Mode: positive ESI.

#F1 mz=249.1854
{119.0857, 73} [C9H11+] {133.1013, 165} {147.1170, 86} [C11H15+] {161.0964, 293} [C11H13O+ loss of C5H12O] {161.1327, 225} [C12H17+ loss of C4H8O2] {171.1170, 65} [C13H15+ loss of C3H10O2] {175.1120, 136} [C12H15O+ loss of C4H10O] {189.1277, 114} [C13H17O+ loss of C3H8O]
{189.1639, 84} [C14H21+ loss of C2H4O2] {203.1434, 74} [C14H19O+ loss of C2H6O] {213.1640, 75} [C16H21+ loss of 2 H2O] {217.1228, 92} {231.1747, 999} [C16H23O+ loss of H2O] {249.1853, 475} [C16H25O2+ precursor]
Likely formula C16H24O2 ([M+H]+, ion C16H25O2+). Confidence 0.84. Elutes at 9.2 min.

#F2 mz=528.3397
{87.0442, 128} [C4H7O2+] {89.0598, 28} {117.0548, 54} [C5H9O3+] {117.0912, 51} [C6H13O2+] {131.0705, 116} [C6H11O3+] {145.0861, 999} [C7H13O3+] {175.1331, 20} {203.1279, 37}
Likely formula C24H46O11 ([M+NH4]+, ion C24H50NO11+). Confidence 0.96. Elutes at 9.3 min.
Structure candidates for C24H46O11 [M+NH4]+, most likely first: C=CCOCCOCCOCCOCCOCCOCCOCCOCCOCCC(=O)OCC 13% | CCOC(=O)CCOCCOCCOCCOCCOCCOCCOCCOC1CCCCO1 12% | something else 75%

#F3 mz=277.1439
{95.0857, 351} [C7H11+] {149.0237, 743} [C8H5O3+] {157.1015, 343} [C12H13+] {165.0550, 999} [C9H9O3+] {171.1171, 362} [C13H15+] {199.1121, 581} [C14H15O+ loss of C2H6O3] {217.1234, 609} [C14H17O2+ loss of C2H4O2] {227.1074, 362} [C15H15O2+ loss of CH6O2]
{231.1390, 378} [C15H19O2+ loss of CH2O2] {231.1748, 365} {245.1192, 585} {259.1336, 861} [C16H19O3+ loss of H2O] {259.1697, 607} {277.1441, 710} [C16H21O4+ precursor]
Ion formula C16H21O4+; adduct and structure open. Confidence 0.99. Elutes at 9.3 min.

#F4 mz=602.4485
{87.0443, 130} [C4H7O2+] {87.0807, 151} [C5H11O+] {89.0599, 999} [C4H9O2+] {101.0600, 158} [C5H9O2+] {101.0963, 250} [C6H13O+] {103.0756, 806} [C5H11O2+] {115.1120, 318} [C7H15O+] {117.0912, 112} [C6H13O2+]
{131.1069, 252} [C7H15O2+] {133.0862, 252} {145.1227, 308} [C8H17O2+] {147.1019, 202} [C7H15O3+] {159.1383, 797} [C9H19O2+] {203.1645, 146} [C11H23O3+]
Likely formula C29H60O11 ([M+NH4]+, ion C29H64NO11+). Confidence 0.93. Elutes at 9.2 min.

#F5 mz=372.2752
{81.0702, 683} [C6H9+] {83.0858, 37} [C6H11+] {95.0857, 698} [C7H11+] {99.0443, 666} [C5H7O2+] {137.1328, 480} [C10H17+] {155.1433, 274} [C10H19O+] {158.1178, 40} [C8H16NO2+] {159.0656, 29} [C7H11O4+]
{185.0270, 54} {186.0305, 39} {305.1754, 32} {313.2016, 98} [C17H29O5+ loss of C3H9N] {358.1770, 47} {372.2755, 999} [C20H38NO5+ precursor]
Ion formula C20H38NO5+; adduct and structure open. Confidence 0.99. Elutes at 9.2 min.

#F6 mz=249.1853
{119.0857, 240} [C9H11+] {121.1013, 300} [C9H13+] {133.1014, 363} {147.1170, 282} [C11H15+] {149.0964, 135} [C10H13O+] {167.1069, 735} [C10H15O2+ loss of C6H10] {175.1120, 138} [C12H15O+ loss of C4H10O] {189.1280, 173} [C13H17O+ loss of C3H8O]
{189.1640, 804} [C14H21+ loss of C2H4O2] {193.1226, 268} [C12H17O2+ loss of C4H8] {207.1747, 152} [C14H23O+ loss of C2H2O] {231.1391, 160} {231.1747, 326} [C16H23O+ loss of H2O] {249.1853, 999} [C16H25O2+ precursor]
Likely formula C16H24O2 ([M+H]+, ion C16H25O2+). Confidence 0.88. Elutes at 9.3 min.

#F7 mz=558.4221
{87.0443, 123} [C4H7O2+] {87.0807, 182} [C5H11O+] {89.0599, 999} [C4H9O2+] {101.0600, 173} [C5H9O2+] {101.0964, 312} [C6H13O+] {103.0756, 929} [C5H11O2+] {115.1120, 421} [C7H15O+] {117.0912, 191} [C6H13O2+]
{131.1069, 274} [C7H15O2+] {133.0861, 155} {145.1226, 380} [C8H17O2+] {147.1019, 190} [C7H15O3+] {159.1383, 877} [C9H19O2+] {203.1645, 212} [C11H23O3+]
Likely formula C27H56O10 ([M+NH4]+, ion C27H60NO10+). Confidence 0.93. Elutes at 9.3 min.
Structure candidates for C27H56O10 [M+NH4]+, most likely first: CCCCCOCCOCCOCCOCCOCCOCCOCCOCCOCCOCCCC 11% | something else 89%

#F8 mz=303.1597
{81.0702, 170} [C6H9+] {95.0857, 214} [C7H11+] {107.0858, 145} [C8H11+] {109.1014, 209} [C8H13+] {121.1014, 141} [C9H13+] {123.1170, 181} [C9H15+] {175.0757, 175} [C11H11O2+] {243.1391, 161} [C16H19O2+ loss of C2H4O2]
{257.1541, 197} [C17H21O2+ loss of CH2O2] {271.1348, 148} {271.1730, 629} {285.1491, 727} [C18H21O3+ loss of H2O] {285.1857, 161} {303.1595, 999} [C18H23O4+ precursor]
Ion formula C18H23O4+; adduct and structure open. Confidence 0.99. Elutes at 9.2 min.

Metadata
Source given for the study: environmental samples
Acquired on: Q Exactive
Study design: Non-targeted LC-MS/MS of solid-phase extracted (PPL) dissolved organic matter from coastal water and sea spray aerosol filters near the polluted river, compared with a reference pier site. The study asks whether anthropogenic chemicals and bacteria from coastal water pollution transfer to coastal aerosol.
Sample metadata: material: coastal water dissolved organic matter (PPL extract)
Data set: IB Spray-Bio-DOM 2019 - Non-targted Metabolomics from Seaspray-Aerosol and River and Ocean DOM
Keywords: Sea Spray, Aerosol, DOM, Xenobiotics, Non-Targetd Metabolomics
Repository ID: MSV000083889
